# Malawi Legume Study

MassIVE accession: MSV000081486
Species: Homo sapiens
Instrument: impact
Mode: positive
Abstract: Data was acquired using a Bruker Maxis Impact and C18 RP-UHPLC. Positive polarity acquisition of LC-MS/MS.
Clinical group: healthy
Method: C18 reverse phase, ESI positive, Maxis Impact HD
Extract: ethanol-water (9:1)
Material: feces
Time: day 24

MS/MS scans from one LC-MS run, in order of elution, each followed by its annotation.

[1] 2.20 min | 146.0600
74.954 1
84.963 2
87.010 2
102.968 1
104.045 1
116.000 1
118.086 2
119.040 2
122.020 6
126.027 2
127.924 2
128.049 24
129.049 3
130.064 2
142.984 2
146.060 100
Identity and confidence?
Composition C9H8NO+; not identified further. May be an in-source fragment.
Annotated peaks: m/z 128.049 C9H6N+ (H2O lost); m/z 146.060 C9H8NO+ (precursor)

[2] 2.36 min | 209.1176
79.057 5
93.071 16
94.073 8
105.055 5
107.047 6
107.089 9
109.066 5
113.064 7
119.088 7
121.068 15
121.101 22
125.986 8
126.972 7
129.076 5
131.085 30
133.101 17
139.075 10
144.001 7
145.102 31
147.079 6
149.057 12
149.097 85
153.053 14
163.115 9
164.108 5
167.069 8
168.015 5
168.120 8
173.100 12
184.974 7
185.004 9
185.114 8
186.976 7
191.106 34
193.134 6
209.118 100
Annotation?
Composition C12H17O3+; not identified further.
Annotated peaks: m/z 93.071 C7H9+ (C5H8O3 lost); m/z 105.055 C4H9O3+ (C8H8 lost); m/z 121.101 C9H13+ (C3H4O3 lost); m/z 131.085 C10H11+ (C2H6O3 lost); m/z 133.101 C10H13+ (C2H4O3 lost); m/z 139.075 C8H11O2+ (C4H6O lost); m/z 145.102 C11H13+ (CH2O2 + H2O lost); m/z 147.079 C10H11O+ (C2H6O2 lost); m/z 149.097 C10H13O+ (C2H4O2 lost); m/z 167.069 C9H11O3+ (C3H6 lost); m/z 191.106 C12H15O2+ (H2O lost); m/z 209.118 C12H17O3+ (precursor)

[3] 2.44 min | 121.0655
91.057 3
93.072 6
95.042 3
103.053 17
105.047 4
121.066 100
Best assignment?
Composition C8H9O+; not identified further. May be an in-source fragment.
Annotated peaks: m/z 103.053 C8H7+ (H2O lost); m/z 121.066 C8H9O+ (precursor)

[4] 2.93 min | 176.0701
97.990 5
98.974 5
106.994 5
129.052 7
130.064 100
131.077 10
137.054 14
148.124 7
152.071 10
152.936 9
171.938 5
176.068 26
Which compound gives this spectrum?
Likely formula C10H9NO2 ([M+H]+, ion C10H10NO2+).
Annotated peaks: m/z 130.064 C9H8N+ (CH2O2 lost)
Candidates for C10H9NO2 [M+H]+, with the chance of each: Indole-3-acetic acid, O=C(O)Cc1c[nH]c2ccccc12 33%; 2-(hydroxymethyl)-1H-quinolin-4-one, O=c1cc(CO)[nH]c2ccccc12 3%; something else 64%

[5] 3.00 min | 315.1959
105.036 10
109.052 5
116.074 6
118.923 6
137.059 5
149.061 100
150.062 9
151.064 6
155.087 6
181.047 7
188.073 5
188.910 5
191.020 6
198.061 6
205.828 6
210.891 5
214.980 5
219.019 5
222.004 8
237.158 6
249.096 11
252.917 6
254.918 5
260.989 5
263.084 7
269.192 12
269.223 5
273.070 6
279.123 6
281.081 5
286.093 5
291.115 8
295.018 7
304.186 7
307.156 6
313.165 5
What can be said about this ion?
Composition C20H27O3+; not identified further.
Annotated peaks: m/z 137.059 C8H9O2+ (C12H18O lost); m/z 149.061 C9H9O2+ (C11H18O lost); m/z 269.192 C19H25O+ (CH2O2 lost)
Candidates for C20H26O3 [M+H]+, with the chance of each: Estradiol acetate, CC(=O)Oc1ccc2c(c1)CCC1C2CCC2(C)C(O)CCC12 7%; CC(=O)c1cc(O)cc2c1C1CCC3(C)C(O)CCC3C1CC2 3%; something else 90%

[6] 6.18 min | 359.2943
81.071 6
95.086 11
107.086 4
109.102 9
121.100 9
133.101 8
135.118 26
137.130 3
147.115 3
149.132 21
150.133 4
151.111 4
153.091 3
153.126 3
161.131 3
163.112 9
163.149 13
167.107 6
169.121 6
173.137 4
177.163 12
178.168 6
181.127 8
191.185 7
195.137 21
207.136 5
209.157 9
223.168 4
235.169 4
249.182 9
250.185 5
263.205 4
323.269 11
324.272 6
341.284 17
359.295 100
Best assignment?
Composition C24H39O2+; not identified further. Likely class: Steroids and steroid derivatives.
Annotated peaks: m/z 81.071 C6H9+; m/z 95.086 C7H11+; m/z 107.086 C8H11+; m/z 109.102 C8H13+; m/z 121.100 C9H13+; m/z 133.101 C10H13+; m/z 135.118 C10H15+; m/z 149.132 C11H17+; m/z 151.111 C10H15O+; m/z 153.091 C9H13O2+; m/z 163.112 C11H15O+ (C13H24O lost); m/z 163.149 C12H19+ (C12H20O2 lost); m/z 167.107 C10H15O2+ (C14H24 lost); m/z 169.121 C10H17O2+ (C14H22 lost); m/z 177.163 C13H21+ (C11H18O2 lost); m/z 195.137 C12H19O2+ (C12H20 lost); m/z 223.168 C14H23O2+ (C10H16 lost); m/z 235.169 C15H23O2+ (C9H16 lost); m/z 341.284 C24H37O+ (H2O lost); m/z 359.295 C24H39O2+ (precursor)

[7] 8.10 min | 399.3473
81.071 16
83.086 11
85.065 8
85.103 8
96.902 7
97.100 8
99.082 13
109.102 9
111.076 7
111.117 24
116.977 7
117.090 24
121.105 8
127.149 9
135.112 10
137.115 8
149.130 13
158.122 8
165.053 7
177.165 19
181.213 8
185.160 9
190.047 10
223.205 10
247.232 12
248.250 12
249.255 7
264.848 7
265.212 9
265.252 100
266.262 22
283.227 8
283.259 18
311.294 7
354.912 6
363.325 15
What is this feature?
Composition C24H47O4+; not identified further.
Annotated peaks: m/z 81.071 C6H9+; m/z 83.086 C6H11+; m/z 85.065 C5H9O+; m/z 109.102 C8H13+; m/z 111.117 C8H15+; m/z 127.149 C9H19+; m/z 177.165 C13H21+; m/z 223.205 C15H27O+ (C9H20O3 lost); m/z 265.252 C18H33O+ (C6H14O3 lost); m/z 283.227 C17H31O3+ (C7H16O lost); m/z 311.294 C20H39O2+ (C4H8O2 lost); m/z 363.325 C24H43O2+ (2 H2O lost)
Candidates for C24H46O4 [M+H]+, with the chance of each: 2,2-bis(hydroxymethyl)butyl (Z)-octadec-9-enoate, CCCCCCCCC=CCCCCCCCC(=O)OCC(CC)(CO)CO 7%; something else 93%
